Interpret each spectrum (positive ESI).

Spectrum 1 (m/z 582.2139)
ions = {204.098: (100, "C7H14N3O4+"), 113.060: (87, "C6H9O2+"), 564.204: (83, "C22H34N3O14+ loss of H2O"), 582.214: (69, "C22H36N3O15+ precursor"), 153.055: (65, "C8H9O3+"), 394.145: (35, "C14H24N3O10+"), 188.103: (26, "C7H14N3O3+"), 374.157: (23, "C15H24N3O8+"), 84.056: (21, "C3H6N3+"), 262.103: (20, "C9H16N3O6+")}
Assignment: Ion C22H36N3O15+; neutral C22H35N3O15, RDBE 7; structure open. Elutes at 2.8 min.

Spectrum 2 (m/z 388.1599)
ions = {353.123: (100, "C17H21O8+ loss of H2O + NH3"), 335.112: (92, "C17H19O7+ loss of 2 H2O + NH3"), 307.118: (76, "C16H19O6+ loss of CH7NO3"), 289.107: (56, "C16H17O5+ loss of CH9NO4"), 147.044: (53, "C9H7O2+"), 317.102: (46, "C17H17O6+ loss of H9NO3"), 307.081: (41, "C15H15O7+ loss of C2H11NO2"), 353.086: 39, 261.112: (36, "C15H17O4+"), 325.129: (34, "C16H21O7+ loss of CH5NO2")}
Assignment: Ion C17H26NO9+, likely [M+NH4]+ of C17H22O9; structure open. Estimated probability 0.96. Elutes at 2.9 min.

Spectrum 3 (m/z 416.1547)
ions = {103.039: (100, "C4H7O3+"), 381.117: 38, 363.108: (32, "C18H19O8+ loss of 2 H2O + NH3"), 335.113: (24, "C17H19O7+ loss of CH7NO3"), 317.102: (20, "C17H17O6+ loss of CH9NO4"), 289.108: (14, "C16H17O5+"), 345.097: (14, "C18H17O7+ loss of H9NO3"), 363.145: 12, 399.126: 12, 353.124: (12, "C17H21O8+ loss of CH5NO2")}
Assignment: Ion C18H26NO10+, likely [M+NH4]+ of C18H22O10; structure open. Estimated probability 0.94. Elutes at 2.9 min.

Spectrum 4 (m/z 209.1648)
ions = {209.164: (100, "C12H21N2O+ precursor"), 100.112: (67, "C6H14N+"), 164.107: (38, "C10H14NO+ loss of C2H7N"), 191.118: 36, 163.075: 33, 135.081: (27, "C9H11O+ loss of C3H10N2"), 192.102: 20, 121.065: (20, "C8H9O+ loss of C4H12N2"), 149.096: (20, "C10H13O+ loss of C2H8N2"), 139.086: (19, "C7H11N2O+ loss of C5H10")}
Assignment: The ion is C12H21N2O+. Estimated probability 0.96. Elutes at 2.9 min.

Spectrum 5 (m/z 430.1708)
ions = {377.123: (100, "C19H21O8+ loss of 2 H2O + NH3"), 395.134: (99, "C19H23O9+ loss of H2O + NH3"), 331.118: (80, "C18H19O6+ loss of CH9NO4"), 349.129: (72, "C18H21O7+ loss of CH7NO3"), 359.113: (63, "C19H19O7+ loss of H9NO3"), 395.096: 61, 349.092: (49, "C17H17O8+ loss of C2H11NO2"), 103.039: (48, "C4H7O3+"), 303.123: (48, "C17H19O5+"), 377.085: 43}
Assignment: The ion is C19H28NO10+. Estimated probability 1.00. Elutes at 2.9 min.

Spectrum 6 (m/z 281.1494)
ions = {281.150: (100, "C14H21N2O4+ precursor"), 147.092: (26, "C9H11N2+"), 263.139: (13, "C14H19N2O3+ loss of H2O"), 263.103: 7, 136.062: 6, 162.041: 4, 235.145: (3, "C13H19N2O2+ loss of CH2O2"), 217.083: 3, 264.123: (3, "C14H18NO4+ loss of NH3"), 175.075: (3, "C11H11O2+")}
Assignment: The ion is C14H21N2O4+. Estimated probability 0.94. Elutes at 3.0 min.

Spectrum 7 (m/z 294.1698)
ions = {91.055: (100, "C7H7+"), 294.170: (85, "C16H24NO4+ precursor"), 202.107: (15, "C9H16NO4+ loss of C7H8"), 87.045: (6, "C4H7O2+"), 276.122: 5, 276.147: 5, 276.087: 4, 116.071: 4, 208.133: 4, 98.061: 4}
Assignment: The ion is C16H24NO4+. Estimated probability 0.99. Elutes at 3.0 min.

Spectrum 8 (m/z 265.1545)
ions = {265.155: (100, "C14H21N2O3+ precursor"), 247.144: (56, "C14H19N2O2+ loss of H2O"), 219.149: (16, "C13H19N2O+ loss of CH2O2"), 247.109: 15, 120.081: (13, "C8H10N+"), 219.113: (6, "C12H15N2O2+ loss of C2H6O"), 229.135: 5, 86.097: (4, "C5H12N+"), 87.045: (3, "C4H7O2+"), 248.092: 3}
Assignment: The ion is C14H21N2O3+. Estimated probability 1.00. Elutes at 3.0 min.

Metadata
Source given for the study: environmental samples
Instrument: Q Exactive
Sample: method: C18 reverse phase, Q Exactive; material: seawater dissolved organic matter; setting: nearshore; extract: solid phase extraction (PPL), methanol elution; depth (m): 11
Study: DOM samples from Aruba 2019
